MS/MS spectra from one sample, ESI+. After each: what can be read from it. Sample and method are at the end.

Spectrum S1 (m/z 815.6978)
61.043 → 6, 123.116 → 6 C9H15+, 134.019 → 8, 156.979 → 7 C4H2N2O3P+, 157.106 → 6, 174.990 → 7 C4H4N2O4P+, 183.999 → 10 C3H7NO6P+, 184.070 → 100, 184.104 → 7, 185.071 → 8, 219.077 → 6, 242.282 → 6 C16H36N+, 334.921 → 6, 376.228 → 6, 560.861 → 6, 606.556 → 12 C35H77NO4P+, 627.567 → 6, 705.351 → 7, 715.073 → 6, 759.043 → 6, 795.666 → 7, 812.630 → 9
Result: Level 3: SM 42:1;O2 | C47H95N2O6P | [M+H]+. Sum composition; the individual chains are not resolved. It comes off at 7.2 min.

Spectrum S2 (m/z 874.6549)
106.049 → 17 C3H8NO3+, 125.132 → 13 C9H17+, 135.015 → 15, 180.014 → 17 C4H6NO7+, 184.086 → 18, 222.112 → 16 C12H16NO3+, 295.072 → 21, 425.421 → 12, 463.184 → 16, 502.329 → 13 C26H49NO6P+, 599.522 → 13 C36H71O6+, 672.606 → 17, 689.641 → 100 C45H85O4+, 690.646 → 72 C41H89NO4P+, 691.638 → 20 C41H88O5P+, 692.656 → 16 C44H86NO4+, 694.654 → 16, 780.581 → 17 C45H83NO7P+, 784.574 → 15, 807.582 → 12 C47H84O8P+, 810.588 → 15, 872.387 → 16
Result: PS 42:1, C48H92NO10P, [M+H]+; phosphatidylserine by its class-specific fragments. It comes off at 7.8 min.

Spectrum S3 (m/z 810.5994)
86.094 → 4, 95.088 → 2, 124.998 → 2, 138.026 → 2, 146.980 → 11, 164.990 → 2, 183.075 → 2, 184.021 → 2, 184.072 → 100, 185.075 → 6, 207.992 → 3, 506.374 → 2, 524.316 → 2, 606.556 → 2, 625.516 → 4, 626.522 → 3, 627.532 → 6 C41H71O4+, 749.507 → 3, 750.502 → 2, 751.518 → 3, 808.585 → 5, 810.599 → 11 C46H85NO8P+ (precursor)
Result: C46H85NO8P+; most likely C46H84NO8P as [M+H]+. No structure assigned. (p = 0.95). It comes off at 8.6 min.

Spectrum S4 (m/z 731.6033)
87.074 → 15, 109.099 → 14, 140.849 → 12, 143.928 → 10, 181.080 → 10, 184.071 → 100, 185.075 → 13, 194.997 → 12, 252.140 → 10 C17H18NO+, 282.291 → 12, 313.268 → 12, 348.862 → 10, 358.868 → 9, 406.027 → 9, 412.191 → 9, 424.216 → 11, 484.196 → 12, 501.006 → 9, 589.540 → 9, 591.552 → 11 C34H76N2O3P+, 627.024 → 11, 657.659 → 13
Result: Fragments are those of a sphingomyelin. Mass fits SM 36:1;O2, C41H83N2O6P, as [M+H]+. It comes off at 7.3 min.

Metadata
Acquired on: maXis
Study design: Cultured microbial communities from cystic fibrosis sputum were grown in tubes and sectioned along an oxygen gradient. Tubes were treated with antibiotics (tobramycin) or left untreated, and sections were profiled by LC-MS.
Run type: blank
Dataset: 3D WinCF Tubes
